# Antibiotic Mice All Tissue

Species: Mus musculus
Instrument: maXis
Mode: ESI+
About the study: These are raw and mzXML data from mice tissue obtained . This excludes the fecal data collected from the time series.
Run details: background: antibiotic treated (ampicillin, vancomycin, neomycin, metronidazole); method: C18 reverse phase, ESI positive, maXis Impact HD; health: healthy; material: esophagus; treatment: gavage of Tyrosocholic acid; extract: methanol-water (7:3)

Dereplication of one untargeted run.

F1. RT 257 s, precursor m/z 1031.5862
480.279 : 100
481.281 : 28
462.269 : 15
498.290 : 12
516.298 : 8
482.279 : 7 C22H44NO8S+
Result: The ion is C52H91N2O14S2+. Likely class: Steroids and steroid derivatives.
Ranked candidates for C26H45NO7S [2M+H]+: 0.30 taurohyocholic acid, CC(CCC(=O)NCCS(=O)(=O)O)C1CCC2C3C(O)C(O)C4CC(O)CCC4(C)C3CCC12C; 0.70 something else

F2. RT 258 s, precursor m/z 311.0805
156.075 : 100 C6H10N3O2+
108.044 : 65 C6H6NO+
173.058 : 23
154.065 : 19
141.054 : 19 C7H9O3+
92.048 : 18 C6H6N+
156.013 : 12
157.078 : 9
155.066 : 8
110.060 : 7 C6H8NO+
99.053 : 7
245.100 : 6
110.036 : 6
140.047 : 5
Result: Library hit: Sulfadimethoxine; C12H14N4O4S; [M+H]+; COc1cc(NS(=O)(=O)c2ccc(N)cc2)nc(OC)n1. The isomer Sulfadoxine (COc1ncnc(NS(=O)(=O)c2ccc(N)cc2)c1OC) fits about as well. Belongs to Benzenoids > Benzene and substituted derivatives.

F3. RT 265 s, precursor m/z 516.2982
126.021 : 100 C2H8NO3S+
159.117 : 44 C12H15+
337.255 : 34
208.067 : 27
147.118 : 24
161.132 : 23 C12H17+
355.268 : 20
127.022 : 19
462.272 : 19
133.102 : 19
300.132 : 17
145.104 : 17 C8H17S+
199.151 : 16 C12H23S+
201.169 : 16
Result: C26H45NO7S, [M+H]+: taurohyocholic acid or an isomer (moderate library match). CC(CCC(=O)NCCS(=O)(=O)O)C1CCC2C3C(O)C(O)C4CC(O)CCC4(C)C3CCC12C The spectrum does not separate it from Taurocholic acid (CC(CCC(=O)NCCS(=O)(=O)O)C1CCC2C3C(O)CC4CC(O)CCC4(C)C3CC(O)C12C). Class: Lipids and lipid-like molecules > Steroids and steroid derivatives.

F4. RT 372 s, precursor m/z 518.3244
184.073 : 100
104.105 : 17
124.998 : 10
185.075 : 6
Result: lysophosphatidylcholine; LPC 18:3; C26H48NO7P; [M+H]+.

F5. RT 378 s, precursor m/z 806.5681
184.073 : 100
185.073 : 14
129.102 : 12
130.067 : 10
159.089 : 10
183.151 : 9
110.071 : 9
103.057 : 8
187.095 : 8 C9H15O4+
189.094 : 8
238.116 : 8
120.075 : 7
200.105 : 7
231.123 : 6 C11H19O5+
Result: phosphatidylcholine; PC 38:6; C46H80NO8P; [M+H]+.

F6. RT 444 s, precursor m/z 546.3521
487.280 : 100 C23H45NaO7P+ (loss of C3H9N)
104.106 : 93 C5H14NO+
341.304 : 30 C21H41O3+
146.981 : 29 C2H5NaO4P+
488.279 : 28
546.352 : 15 precursor
184.077 : 11
86.095 : 10 C5H12N+
489.275 : 9
105.111 : 8
342.315 : 8
240.100 : 4
Result: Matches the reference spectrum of LPC 18:0: C26H54NO7P, ion [M+Na]+. The spectrum gives chain length, not branching or attachment site. Class: lysophosphatidylcholine.

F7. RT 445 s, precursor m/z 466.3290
294.315 : 100 C20H40N+
295.318 : 17
155.013 : 11
312.330 : 11
313.325 : 8
Result: C23H48NO6P, seen as [M+H]+: LPE O-18:1. Double-bond position and branching are not determined. (ether lysophosphatidylethanolamine)

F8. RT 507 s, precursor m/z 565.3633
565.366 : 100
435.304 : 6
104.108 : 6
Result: Likely formula C29H54N2O5S ([M+Na]+, ion C29H54N2NaO5S+). This ion alone may not settle the call.

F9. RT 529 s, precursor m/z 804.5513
184.072 : 100
146.981 : 28
745.482 : 11 C43H70O8P+ (loss of C3H9N)
621.484 : 11
804.555 : 9 precursor
746.481 : 8
623.505 : 6
599.499 : 6 C39H67O4+
622.487 : 4
86.095 : 4 C5H12N+
Result: [M+H]+ of PC 38:7, C46H78NO8P.

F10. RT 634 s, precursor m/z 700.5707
264.267 : 100 C18H34N+
282.279 : 18 C18H36NO+
252.266 : 14 C17H34N+
265.273 : 13
184.070 : 9
520.512 : 8
Result: HexCer 18:1;O2/16:0, C40H77NO8, [M+H]+; hexosylceramide by its class-specific fragments. Double-bond positions are not determined.
